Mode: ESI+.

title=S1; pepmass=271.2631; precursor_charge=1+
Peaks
79.0550:1% "C6H7+ loss of C11H28O2"
81.0705:4% "C6H9+ loss of C11H26O2"
83.0863:9% "C6H11+ loss of C11H24O2"
85.1018:5% "C6H13+ loss of C11H22O2"
89.0602:4%
93.0703:3% "C7H9+ loss of C10H26O2"
95.0860:5% "C7H11+ loss of C10H24O2"
97.0652:4% "C6H9O+ loss of C11H26O"
97.1015:7% "C7H13+ loss of C10H22O2"
101.0604:2% "C5H9O2+ loss of C12H26"
103.0759:22% "C5H11O2+ loss of C12H24"
107.0860:3% "C8H11+ loss of C9H24O2"
109.1018:2% "C8H13+ loss of C9H22O2"
111.0807:2% "C7H11O+ loss of C10H24O"
111.1172:2% "C8H15+ loss of C9H20O2"
115.0755:2% "C6H11O2+ loss of C11H24"
117.0914:12% "C6H13O2+ loss of C11H22"
121.1015:5% "C9H13+ loss of C8H22O2"
123.1168:2% "C9H15+ loss of C8H20O2"
125.0962:2% "C8H13O+ loss of C9H22O"
131.1069:3% "C7H15O2+ loss of C10H20"
135.1170:5% "C10H15+ loss of C7H20O2"
139.1119:2% "C9H15O+ loss of C8H20O"
149.1326:3% "C11H17+ loss of C6H18O2"
153.1272:2%
163.1483:3%
219.2103:2%
271.2632:100% "C17H35O2+ (precursor)"
Result: Likely formula C17H34O2 ([M+H]+, ion C17H35O2+). tR 12.1 min.

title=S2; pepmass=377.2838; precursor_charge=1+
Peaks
171.0805:17% "C12H11O+"
173.0962:100% "C12H13O+"
267.1744:31% "C19H23O+ loss of C8H14"
377.2835:24% "C27H37O+ (precursor)"
Result: Composition C27H37O+; not identified further. tR 12.1 min.

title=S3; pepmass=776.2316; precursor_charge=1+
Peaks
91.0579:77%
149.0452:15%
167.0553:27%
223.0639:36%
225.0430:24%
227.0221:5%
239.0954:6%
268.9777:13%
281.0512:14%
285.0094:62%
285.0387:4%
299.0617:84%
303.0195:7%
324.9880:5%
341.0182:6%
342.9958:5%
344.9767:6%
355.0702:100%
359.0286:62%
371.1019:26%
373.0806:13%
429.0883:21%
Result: Not annotated. tR 12.5 min.

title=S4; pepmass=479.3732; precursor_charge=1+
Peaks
81.0705:13% "C6H9+"
83.0861:9% "C6H11+"
95.0860:14% "C7H11+"
97.1018:10% "C7H13+"
105.0704:13% "C8H9+"
107.0494:9% "C7H7O+"
109.1017:13% "C8H13+"
119.0858:8% "C9H11+"
121.1017:7% "C9H13+"
123.1174:9% "C9H15+"
145.1010:10% "C11H13+"
147.1167:8% "C11H15+"
161.1321:11% "C12H17+"
171.0807:11% "C12H11O+"
183.1020:11% "C10H15O3+"
189.0914:14% "C12H13O2+"
203.1067:12% "C13H15O2+"
273.2577:17% "C20H33+"
285.1873:9%
297.2583:7%
337.2905:8%
379.2999:16% "C27H39O+ loss of C2H12O4"
387.3253:10%
389.3060:38% "C25H41O3+ loss of C4H10O2"
397.3104:71% "C27H41O2+ loss of C2H10O3"
411.3255:20%
429.3368:100% "C28H45O3+ loss of CH6O2"
447.3490:15% "C28H47O4+ loss of CH4O"
Result: Likely formula C29H50O5 ([M+H]+, ion C29H51O5+). tR 12.6 min.

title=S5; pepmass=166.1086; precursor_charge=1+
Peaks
83.0611:4% "C4H7N2+ loss of C3H5N3"
115.9644:22%
116.9722:6%
124.0872:67% "C6H10N3+ loss of CH2N2"
125.0824:100% "C5H9N4+ loss of C2H3N"
133.9749:4%
148.0868:5%
149.0823:21% "C7H9N4+ loss of NH3"
149.0912:5%
166.1093:33% "C7H12N5+ (precursor)"
Result: Composition C7H12N5+; not identified further. tR 13.1 min.

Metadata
Source given for the study: environmental samples
Mass spectrometer: Q Exactive
Setting: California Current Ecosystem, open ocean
Material: seawater dissolved organic matter
Extract: solid-phase extraction, PPL cartridge
Project: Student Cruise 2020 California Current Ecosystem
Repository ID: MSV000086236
